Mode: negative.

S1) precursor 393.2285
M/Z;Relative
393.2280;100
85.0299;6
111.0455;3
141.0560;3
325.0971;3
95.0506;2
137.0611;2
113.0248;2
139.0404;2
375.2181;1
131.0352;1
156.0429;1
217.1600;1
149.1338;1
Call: Likely formula C22H34O6 ([M-H]-, ion C22H33O6-). Likely class: Fatty Acyls. CE 20.
Peak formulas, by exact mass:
  85.0299 C4H5O2-
  95.0506 C6H7O-
  111.0455 C6H7O2-
  113.0248 C5H5O3-
  131.0352 C5H7O4-
  137.0611 C8H9O2-
  139.0404 C7H7O3-
  141.0560 C7H9O3-
  149.1338 C11H17-
  156.0429 C7H8O4-•
  217.1600 C15H21O-
  375.2181 C22H31O5- (loss of H2O)
  393.2280 precursor
Structure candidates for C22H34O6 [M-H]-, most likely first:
  CCC=CCC=CCC=CCC(O)C=CC1OC(C(O)CCC(=O)O)CC1O, p=44%
  CCC=CCC=CCC=CCC(O)C=CC(O)C1CC(O)C(CCC(=O)O)O1, p=28%
  CCC=CCC=CCC=CCC(O)C1CC(O)C(C=CC(O)CCC(=O)O)O1, p=7%
  other, p=21%

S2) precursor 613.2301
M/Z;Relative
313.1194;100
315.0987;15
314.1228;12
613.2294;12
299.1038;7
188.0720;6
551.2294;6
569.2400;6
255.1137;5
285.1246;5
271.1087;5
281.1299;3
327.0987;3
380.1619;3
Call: Likely formula C33H34N4O8 ([M-H]-, ion C33H33N4O8-). CE 20.
Peak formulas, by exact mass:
  188.0720 C11H10NO2-
  255.1137 C15H15N2O2-
  271.1087 C15H15N2O3-
  285.1246 C16H17N2O3-
  299.1038 C16H15N2O4-
  313.1194 C17H17N2O4-
  315.0987 C16H15N2O5-
  551.2294 C32H31N4O5- (loss of CH2O3)
  569.2400 C32H33N4O6- (loss of CO2)
  613.2294 precursor

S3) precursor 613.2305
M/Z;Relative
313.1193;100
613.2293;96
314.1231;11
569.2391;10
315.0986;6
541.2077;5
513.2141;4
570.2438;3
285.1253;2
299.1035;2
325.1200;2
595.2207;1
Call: Likely formula C33H34N4O8 ([M-H]-, ion C33H33N4O8-). CE 10.
Peak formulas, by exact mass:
  313.1193 C17H17N2O4-
  315.0986 C16H15N2O5-
  513.2141 C29H29N4O5-
  541.2077 C30H29N4O6- (loss of C3H4O2)
  569.2391 C32H33N4O6- (loss of CO2)
  613.2293 precursor

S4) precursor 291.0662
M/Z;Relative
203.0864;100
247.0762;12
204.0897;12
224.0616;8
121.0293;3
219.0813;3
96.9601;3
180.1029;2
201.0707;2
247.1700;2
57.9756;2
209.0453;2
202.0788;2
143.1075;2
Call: Likely formula C18H12O4 ([M-H]-, ion C18H11O4-). CE 30.
Peak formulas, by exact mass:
  203.0864 C16H11- (loss of C2O4)
  247.0762 C17H11O2- (loss of CO2)
Structure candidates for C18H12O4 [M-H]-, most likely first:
  O=C(O)C1=C(C(=O)O)C2c3ccccc3C1c1ccccc12, p=14%
  4-naphthalen-1-ylphthalic acid, O=C(O)c1ccc(-c2cccc3ccccc23)cc1C(=O)O, p=3%
  other, p=83%

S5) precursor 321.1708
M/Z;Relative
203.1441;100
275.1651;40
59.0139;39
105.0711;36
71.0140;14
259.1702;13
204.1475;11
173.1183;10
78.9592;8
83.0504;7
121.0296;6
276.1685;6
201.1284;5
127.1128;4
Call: Ion formula C18H25O5-; adduct and structure open. CE 50.
Peak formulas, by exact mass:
  59.0139 C2H3O2-
  71.0140 C3H3O2-
  83.0504 C5H7O-
  105.0711 C8H9-
  121.0296 C7H5O2-
  127.1128 C8H15O-
  173.1183 C9H17O3-
  201.1284 C14H17O-
  203.1441 C14H19O-
  259.1702 C17H23O2- (loss of CH2O3)
  275.1651 C17H23O3- (loss of CH2O2)

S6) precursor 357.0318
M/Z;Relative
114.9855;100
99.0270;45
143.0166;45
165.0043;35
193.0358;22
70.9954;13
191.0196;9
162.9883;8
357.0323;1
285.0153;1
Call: Formula C11H18O9S2 ([M-H]-), rings plus double bonds: 3. No structure assigned. CE 20.
Peak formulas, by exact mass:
  70.9954 C3H3S-
  99.0270 C5H7S-
  114.9855 C4H3O2S-
  143.0166 C6H7O2S-
  357.0323 precursor

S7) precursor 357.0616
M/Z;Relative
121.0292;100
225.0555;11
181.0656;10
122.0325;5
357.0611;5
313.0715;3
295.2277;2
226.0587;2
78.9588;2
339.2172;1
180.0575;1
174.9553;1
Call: Likely formula C18H14O8 ([M-H]-, ion C18H13O8-). CE 30.
Peak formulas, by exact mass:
  121.0292 C7H5O2-
  181.0656 C13H9O-
  225.0555 C14H9O3-
  357.0611 precursor
Structure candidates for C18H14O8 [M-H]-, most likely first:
  4-[2-(4-carboxybenzoyl)oxyethoxycarbonyl]benzoic acid, O=C(O)c1ccc(C(=O)OCCOC(=O)c2ccc(C(=O)O)cc2)cc1, p=30%
  3-[2-(3-carboxybenzoyl)oxyethoxycarbonyl]benzoic acid, O=C(O)c1cccc(C(=O)OCCOC(=O)c2cccc(C(=O)O)c2)c1, p=5%
  other, p=65%

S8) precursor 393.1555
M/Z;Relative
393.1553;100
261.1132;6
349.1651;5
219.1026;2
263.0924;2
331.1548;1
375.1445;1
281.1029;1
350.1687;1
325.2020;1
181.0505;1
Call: Likely formula C20H26O8 ([M-H]-, ion C20H25O8-). CE 20.
Peak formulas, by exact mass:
  181.0505 C9H9O4-
  219.1026 C13H15O3-
  261.1132 C15H17O4-
  263.0924 C14H15O5-
  281.1029 C14H17O6-
  331.1548 C19H23O5- (loss of CH2O3)
  349.1651 C19H25O6- (loss of CO2)
  375.1445 C20H23O7- (loss of H2O)
  393.1553 precursor

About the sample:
Species named by the depositors: Homo sapiens
Study: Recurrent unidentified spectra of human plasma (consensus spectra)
